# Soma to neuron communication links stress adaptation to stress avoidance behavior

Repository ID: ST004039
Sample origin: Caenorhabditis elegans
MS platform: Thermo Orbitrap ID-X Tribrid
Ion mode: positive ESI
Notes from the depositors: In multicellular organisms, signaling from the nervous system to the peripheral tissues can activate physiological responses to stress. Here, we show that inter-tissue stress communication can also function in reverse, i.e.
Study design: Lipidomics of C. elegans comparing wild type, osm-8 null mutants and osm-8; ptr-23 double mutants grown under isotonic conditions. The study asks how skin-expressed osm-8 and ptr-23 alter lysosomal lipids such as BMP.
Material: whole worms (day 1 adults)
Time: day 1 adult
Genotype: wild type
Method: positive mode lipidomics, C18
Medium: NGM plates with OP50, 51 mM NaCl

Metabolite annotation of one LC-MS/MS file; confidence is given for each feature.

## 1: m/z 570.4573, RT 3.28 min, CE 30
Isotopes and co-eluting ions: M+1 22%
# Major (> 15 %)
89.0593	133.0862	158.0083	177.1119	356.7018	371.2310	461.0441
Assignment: C29H64NO9+; most likely C29H60O9 as [M+NH4]+. No structure assigned. Class: Organooxygen compounds. (p = 0.93).
Candidates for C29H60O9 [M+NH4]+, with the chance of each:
26% CCCCCCCCCCCC(C)OCCOCCOCCOCCOCCOCCOCCOCCO
14% CCCCCCCCCCCCCOCCOCCOCCOCCOCCOCCOCCOCCO
4% CCCCCCCCCCC(CC)OCCOCCOCCOCCOCCOCCOCCOCCO (in silico)
3% CCCCCCC(CCCCCC)OCCOCCOCCOCCOCCOCCOCCOCCO (in silico)
53% not listed
Assigned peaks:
89.0593 C4H9O2+
133.0862 C6H13O3+
177.1119 C8H17O4+

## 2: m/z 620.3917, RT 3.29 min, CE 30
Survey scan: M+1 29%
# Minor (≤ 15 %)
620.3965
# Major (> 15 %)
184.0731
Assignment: The ion is C31H59NO9P+. (p = 0.97).
Assigned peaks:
184.0731 C5H15NO4P+
620.3965 C31H59NO9P+ (precursor)

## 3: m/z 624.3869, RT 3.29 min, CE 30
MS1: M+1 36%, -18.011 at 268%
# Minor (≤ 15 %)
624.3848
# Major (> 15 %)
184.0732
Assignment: The ion is C30H59NO10P+. (p = 0.99).
Assigned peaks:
184.0732 C5H15NO4P+
624.3848 C30H59NO10P+ (precursor)

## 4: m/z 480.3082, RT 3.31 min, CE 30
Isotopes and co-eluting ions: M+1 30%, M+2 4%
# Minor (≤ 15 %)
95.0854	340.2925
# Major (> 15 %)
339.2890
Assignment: Lipid: LPE 18:1 (C23H46NO7P, [M+H]+).
Assigned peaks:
95.0854 C7H11+
339.2890 C21H39O3+

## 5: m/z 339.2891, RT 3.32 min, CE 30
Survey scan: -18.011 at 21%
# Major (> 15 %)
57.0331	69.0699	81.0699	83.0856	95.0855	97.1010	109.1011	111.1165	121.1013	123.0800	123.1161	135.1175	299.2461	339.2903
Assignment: The ion is C21H39O3+. May be an in-source fragment. (p = 1.00).
Assigned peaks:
57.0331 C3H5O+
69.0699 C5H9+
81.0699 C6H9+
83.0856 C6H11+
95.0855 C7H11+
97.1010 C7H13+
109.1011 C8H13+
111.1165 C8H15+
121.1013 C9H13+
123.0800 C8H11O+
123.1161 C9H15+
135.1175 C10H15+
339.2903 C21H39O3+ (precursor)

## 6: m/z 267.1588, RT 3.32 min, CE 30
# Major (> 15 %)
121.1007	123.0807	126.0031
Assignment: The ion is C15H23O4+. (p = 0.98).
Assigned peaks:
121.1007 C9H13+
123.0807 C8H11O+

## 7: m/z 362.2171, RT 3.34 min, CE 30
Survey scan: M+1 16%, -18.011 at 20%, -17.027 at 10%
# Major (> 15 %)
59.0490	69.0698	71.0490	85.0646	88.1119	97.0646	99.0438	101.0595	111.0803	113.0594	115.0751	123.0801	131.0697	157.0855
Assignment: The ion is C17H32NO7+. (p = 0.97).
Assigned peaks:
59.0490 C3H7O+
69.0698 C5H9+
71.0490 C4H7O+
85.0646 C5H9O+
97.0646 C6H9O+
99.0438 C5H7O2+
101.0595 C5H9O2+
111.0803 C7H11O+
113.0594 C6H9O2+
115.0751 C6H11O2+
123.0801 C8H11O+
131.0697 C6H11O3+
157.0855 C8H13O3+

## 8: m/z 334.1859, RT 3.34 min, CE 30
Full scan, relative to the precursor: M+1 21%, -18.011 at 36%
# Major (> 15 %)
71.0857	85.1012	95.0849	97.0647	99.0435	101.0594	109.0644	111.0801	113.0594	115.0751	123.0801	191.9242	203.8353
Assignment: The ion is C15H28NO7+. (p = 0.97).
Assigned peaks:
71.0857 C5H11+
85.1012 C6H13+
95.0849 C7H11+
97.0647 C6H9O+
99.0435 C5H7O2+
101.0594 C5H9O2+
109.0644 C7H9O+
111.0801 C7H11O+
113.0594 C6H9O2+
115.0751 C6H11O2+
123.0801 C8H11O+

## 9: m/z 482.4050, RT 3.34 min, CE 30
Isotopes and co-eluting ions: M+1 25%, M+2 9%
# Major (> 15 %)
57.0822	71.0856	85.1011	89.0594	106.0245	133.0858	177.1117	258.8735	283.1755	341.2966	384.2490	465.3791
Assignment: C25H56NO7+; most likely C25H52O7 as [M+NH4]+. No structure assigned. (p = 0.93).
Candidates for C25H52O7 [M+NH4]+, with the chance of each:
30% CCCCCCCCCCCCCOCCOCCOCCOCCOCCOCCO
9% CC(C)CCCCCCCCCCOCCOCCOCCOCCOCCOCCO
61% not listed
Assigned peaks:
71.0856 C5H11+
85.1011 C6H13+
283.1755 C12H27O7+

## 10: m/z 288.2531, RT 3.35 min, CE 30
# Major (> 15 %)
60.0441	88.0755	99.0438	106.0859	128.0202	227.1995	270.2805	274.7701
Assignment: Lauryl diethanolamide, CCCCCCCCCCCC(=O)N(CCO)CCO or a close isomer (C16H33NO3, [M+H]+). (p = 0.94).
Candidates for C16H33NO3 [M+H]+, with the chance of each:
15% Lauryl diethanolamide, CCCCCCCCCCCC(=O)N(CCO)CCO
85% not listed
Assigned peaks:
60.0441 C2H6NO+
88.0755 C4H10NO+
99.0438 C5H7O2+
106.0859 C4H12NO2+
227.1995 C14H27O2+ (loss of C2H7NO)

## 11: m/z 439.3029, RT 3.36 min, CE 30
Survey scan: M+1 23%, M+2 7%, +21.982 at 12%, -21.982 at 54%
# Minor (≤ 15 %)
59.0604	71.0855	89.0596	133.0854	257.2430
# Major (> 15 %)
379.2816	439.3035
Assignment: C23H44NaO6+; most likely C23H44O6 as [M+Na]+. No structure assigned. (p = 0.98).
Assigned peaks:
71.0855 C5H11+
379.2816 C21H40NaO4+ (loss of C2H4O2)
439.3035 C23H44NaO6+ (precursor)

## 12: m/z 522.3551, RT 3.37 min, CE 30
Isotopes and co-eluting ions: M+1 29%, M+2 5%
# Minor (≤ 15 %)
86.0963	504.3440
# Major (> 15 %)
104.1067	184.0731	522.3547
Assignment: [M+H]+ of LPC 18:1, C26H52NO7P (rule-based lipid annotation).
Assigned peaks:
86.0963 C5H12N+
104.1067 C5H14NO+
184.0731 C5H15NO4P+
504.3440 C26H51NO6P+ (loss of H2O)
522.3547 C26H53NO7P+ (precursor)

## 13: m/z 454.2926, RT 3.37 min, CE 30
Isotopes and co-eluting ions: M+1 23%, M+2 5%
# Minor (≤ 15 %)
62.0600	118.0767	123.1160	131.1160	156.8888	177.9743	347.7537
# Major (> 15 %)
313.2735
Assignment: [M+H]+ of LPE 16:0, C21H44NO7P (rule-based lipid annotation).
Assigned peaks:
62.0600 C2H8NO+
123.1160 C9H15+
313.2735 C19H37O3+

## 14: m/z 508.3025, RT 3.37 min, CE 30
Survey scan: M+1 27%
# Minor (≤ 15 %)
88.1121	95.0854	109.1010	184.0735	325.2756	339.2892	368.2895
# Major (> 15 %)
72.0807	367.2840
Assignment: The ion is C24H47NO8P+. (p = 1.00).
Assigned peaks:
72.0807 C4H10N+
88.1121 C5H14N+
95.0854 C7H11+
109.1010 C8H13+
184.0735 C5H15NO4P+
339.2892 C21H39O3+
367.2840 C22H39O4+

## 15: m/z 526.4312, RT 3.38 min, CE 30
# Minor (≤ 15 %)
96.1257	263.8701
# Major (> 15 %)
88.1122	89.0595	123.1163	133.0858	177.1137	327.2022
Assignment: The ion is C27H60NO8+. (p = 0.99).
Assigned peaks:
123.1163 C9H15+

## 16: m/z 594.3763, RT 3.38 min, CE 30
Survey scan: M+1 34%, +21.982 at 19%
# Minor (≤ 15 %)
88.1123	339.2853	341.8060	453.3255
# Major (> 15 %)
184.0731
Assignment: The ion is C29H57NO9P+. (p = 0.93).
Assigned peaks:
88.1123 C5H14N+
184.0731 C5H15NO4P+

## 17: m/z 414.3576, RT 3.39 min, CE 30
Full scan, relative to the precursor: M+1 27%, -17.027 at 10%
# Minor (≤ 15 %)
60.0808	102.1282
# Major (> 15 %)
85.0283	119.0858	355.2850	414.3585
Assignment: Fragments are those of a acylcarnitine. Mass fits CAR 17:0, C24H47NO4, as [M+H]+. The spectrum gives chain length, not branching or attachment site.
Assigned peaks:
60.0808 C3H10N+
85.0283 C4H5O2+
102.1282 C6H16N+
119.0858 C9H11+
414.3585 C24H48NO4+ (precursor)

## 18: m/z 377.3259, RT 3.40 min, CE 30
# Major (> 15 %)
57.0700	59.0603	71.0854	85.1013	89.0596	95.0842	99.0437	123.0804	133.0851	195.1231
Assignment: C21H45O5+; most likely C21H44O5 as [M+H]+. No structure assigned. Class: Organooxygen compounds. (p = 0.96).
Candidates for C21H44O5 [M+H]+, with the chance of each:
48% 2-[2-[2-(2-tridecoxyethoxy)ethoxy]ethoxy]ethanol, CCCCCCCCCCCCCOCCOCCOCCOCCO
52% not listed
Assigned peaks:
57.0700 C4H9+
71.0854 C5H11+
85.1013 C6H13+
99.0437 C5H7O2+
123.0804 C8H11O+
195.1231 C8H19O5+

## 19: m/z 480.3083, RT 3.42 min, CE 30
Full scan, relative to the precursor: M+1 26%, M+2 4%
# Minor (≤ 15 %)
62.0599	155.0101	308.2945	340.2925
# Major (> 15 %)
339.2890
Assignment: Level 3: LPE 18:1 | C23H46NO7P | [M+H]+.
Assigned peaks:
62.0599 C2H8NO+
155.0101 C3H8O5P+
308.2945 C20H38NO+
339.2890 C21H39O3+

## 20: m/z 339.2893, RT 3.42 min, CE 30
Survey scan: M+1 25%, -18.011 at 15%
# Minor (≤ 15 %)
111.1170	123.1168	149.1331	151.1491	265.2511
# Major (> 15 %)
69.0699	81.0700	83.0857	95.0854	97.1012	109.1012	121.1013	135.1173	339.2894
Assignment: The ion is C21H39O3+. May be an in-source fragment. (p = 1.00).
Assigned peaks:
69.0699 C5H9+
81.0700 C6H9+
83.0857 C6H11+
95.0854 C7H11+
97.1012 C7H13+
109.1012 C8H13+
111.1170 C8H15+
121.1013 C9H13+
123.1168 C9H15+
135.1173 C10H15+
149.1331 C11H17+
265.2511 C18H33O+ (loss of C3H6O2)
339.2894 C21H39O3+ (precursor)

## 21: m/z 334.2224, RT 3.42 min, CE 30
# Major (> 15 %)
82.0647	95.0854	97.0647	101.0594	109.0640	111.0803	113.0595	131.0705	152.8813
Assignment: The ion is C16H32NO6+. (p = 0.96).
Assigned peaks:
95.0854 C7H11+
97.0647 C6H9O+
101.0594 C5H9O2+
109.0640 C7H9O+
111.0803 C7H11O+
113.0595 C6H9O2+
131.0705 C6H11O3+

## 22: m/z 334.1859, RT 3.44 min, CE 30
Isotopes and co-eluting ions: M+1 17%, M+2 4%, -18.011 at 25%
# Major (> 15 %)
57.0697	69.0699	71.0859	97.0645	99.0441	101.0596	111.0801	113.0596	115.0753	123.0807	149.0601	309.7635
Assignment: The ion is C15H28NO7+. (p = 0.97).
Assigned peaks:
57.0697 C4H9+
69.0699 C5H9+
71.0859 C5H11+
97.0645 C6H9O+
99.0441 C5H7O2+
101.0596 C5H9O2+
111.0801 C7H11O+
113.0596 C6H9O2+
115.0753 C6H11O2+
123.0807 C8H11O+
149.0601 C9H9O2+

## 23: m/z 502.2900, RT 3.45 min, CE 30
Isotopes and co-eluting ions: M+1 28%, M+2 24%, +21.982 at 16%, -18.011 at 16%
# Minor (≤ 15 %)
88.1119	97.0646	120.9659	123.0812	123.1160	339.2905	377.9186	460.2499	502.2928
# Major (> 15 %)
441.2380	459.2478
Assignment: C23H46NNaO7P+; most likely C23H46NO7P as [M+Na]+. No structure assigned. (p = 0.96).
Assigned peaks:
88.1119 C5H14N+
97.0646 C6H9O+
123.0812 C8H11O+
123.1160 C9H15+
441.2380 C21H39NaO6P+ (loss of C2H7NO)
459.2478 C21H41NaO7P+ (loss of C2H5N)
502.2928 C23H46NNaO7P+ (precursor)

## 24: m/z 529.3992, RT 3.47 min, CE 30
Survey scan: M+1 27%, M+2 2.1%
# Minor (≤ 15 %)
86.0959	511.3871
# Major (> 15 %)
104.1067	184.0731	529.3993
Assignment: The ion is best explained as C32H53N2O4+.
Assigned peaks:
86.0959 C5H12N+
104.1067 C5H14NO+
184.0731 C9H12O4+•
511.3871 C32H51N2O3+ (loss of H2O)
529.3993 C32H53N2O4+ (precursor)

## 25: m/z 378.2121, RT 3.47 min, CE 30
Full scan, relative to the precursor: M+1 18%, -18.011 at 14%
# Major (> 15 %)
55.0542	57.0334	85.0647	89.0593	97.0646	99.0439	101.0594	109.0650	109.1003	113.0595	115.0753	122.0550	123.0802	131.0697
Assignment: C17H32NO8+; most likely C17H28O8 as [M+NH4]+. No structure assigned. (p = 0.88).
Candidates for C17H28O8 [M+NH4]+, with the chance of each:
28% C(OCC(COCC1CO1)(COCC1CO1)COCC1CO1)C1CO1
5% CCC(=O)OCC(COC(=O)CC)(COC(=O)CC)COC(=O)CC
67% not listed
Assigned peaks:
55.0542 C4H7+
57.0334 C3H5O+
85.0647 C5H9O+
89.0593 C4H9O2+
97.0646 C6H9O+
99.0439 C5H7O2+
101.0594 C5H9O2+
109.0650 C7H9O+
109.1003 C8H13+
113.0595 C6H9O2+
115.0753 C6H11O2+
123.0802 C8H11O+
131.0697 C6H11O3+

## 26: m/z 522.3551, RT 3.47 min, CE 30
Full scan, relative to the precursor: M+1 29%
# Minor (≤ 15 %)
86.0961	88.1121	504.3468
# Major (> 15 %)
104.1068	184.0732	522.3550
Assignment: Lipid: LPC 18:1 (C26H52NO7P, [M+H]+).
Assigned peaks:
86.0961 C5H12N+
88.1121 C5H14N+
104.1068 C5H14NO+
184.0732 C5H15NO4P+
522.3550 C26H53NO7P+ (precursor)

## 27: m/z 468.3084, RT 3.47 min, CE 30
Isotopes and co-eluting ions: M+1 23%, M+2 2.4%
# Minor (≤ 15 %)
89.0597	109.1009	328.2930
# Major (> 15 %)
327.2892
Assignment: Lipid: LPE 17:0 (C22H46NO7P, [M+H]+).
Assigned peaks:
89.0597 C4H9O2+
109.1009 C8H13+
327.2892 C20H39O3+

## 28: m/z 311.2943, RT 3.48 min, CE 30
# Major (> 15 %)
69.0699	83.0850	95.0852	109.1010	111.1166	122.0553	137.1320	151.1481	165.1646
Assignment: The ion is C20H39O2+. (p = 1.00).
Assigned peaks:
69.0699 C5H9+
83.0850 C6H11+
95.0852 C7H11+
109.1010 C8H13+
111.1166 C8H15+
137.1320 C10H17+
151.1481 C11H19+

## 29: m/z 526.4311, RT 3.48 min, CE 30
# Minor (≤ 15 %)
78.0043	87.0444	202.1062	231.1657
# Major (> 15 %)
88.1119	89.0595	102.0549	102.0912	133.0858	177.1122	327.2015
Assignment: The ion is C27H60NO8+. Class: Organooxygen compounds. (p = 0.99).
Assigned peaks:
87.0444 C4H7O2+
202.1062 C9H16NO4+
327.2015 C14H31O8+

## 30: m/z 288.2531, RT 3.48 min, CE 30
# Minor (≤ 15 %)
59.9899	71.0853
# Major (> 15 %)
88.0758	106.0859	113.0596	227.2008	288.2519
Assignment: Lauryl diethanolamide, CCCCCCCCCCCC(=O)N(CCO)CCO or a close isomer (C16H33NO3, [M+H]+). (p = 0.97).
Candidates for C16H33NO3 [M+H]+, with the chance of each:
16% Lauryl diethanolamide, CCCCCCCCCCCC(=O)N(CCO)CCO
84% not listed
Assigned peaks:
71.0853 C5H11+
88.0758 C4H10NO+
106.0859 C4H12NO2+
113.0596 C6H9O2+
227.2008 C14H27O2+ (loss of C2H7NO)
288.2519 C16H34NO3+ (precursor)

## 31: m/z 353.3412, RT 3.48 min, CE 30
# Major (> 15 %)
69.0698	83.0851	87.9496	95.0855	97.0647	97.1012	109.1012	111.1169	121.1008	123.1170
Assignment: The ion is C23H45O2+. (p = 0.99).
Assigned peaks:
69.0698 C5H9+
83.0851 C6H11+
95.0855 C7H11+
97.0647 C6H9O+
97.1012 C7H13+
109.1012 C8H13+
111.1169 C8H15+
121.1008 C9H13+
123.1170 C9H15+

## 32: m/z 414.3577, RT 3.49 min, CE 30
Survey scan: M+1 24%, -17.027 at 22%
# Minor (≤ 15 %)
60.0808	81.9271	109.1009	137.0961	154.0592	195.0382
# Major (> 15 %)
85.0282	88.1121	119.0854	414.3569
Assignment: Best ion formula, uncertain: C24H48NO4+. (p = 0.59).
Assigned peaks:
60.0808 C3H10N+
85.0282 C4H5O2+
88.1121 C5H14N+
109.1009 C8H13+
119.0854 C9H11+
137.0961 C9H13O+
414.3569 C24H48NO4+ (precursor)

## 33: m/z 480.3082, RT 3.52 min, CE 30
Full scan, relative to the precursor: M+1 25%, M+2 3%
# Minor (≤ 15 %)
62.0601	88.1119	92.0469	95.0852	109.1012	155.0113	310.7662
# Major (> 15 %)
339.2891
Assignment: Level 3: LPE 18:1 | C23H46NO7P | [M+H]+.
Assigned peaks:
62.0601 C2H8NO+
88.1119 C5H14N+
95.0852 C7H11+
109.1012 C8H13+
339.2891 C21H39O3+
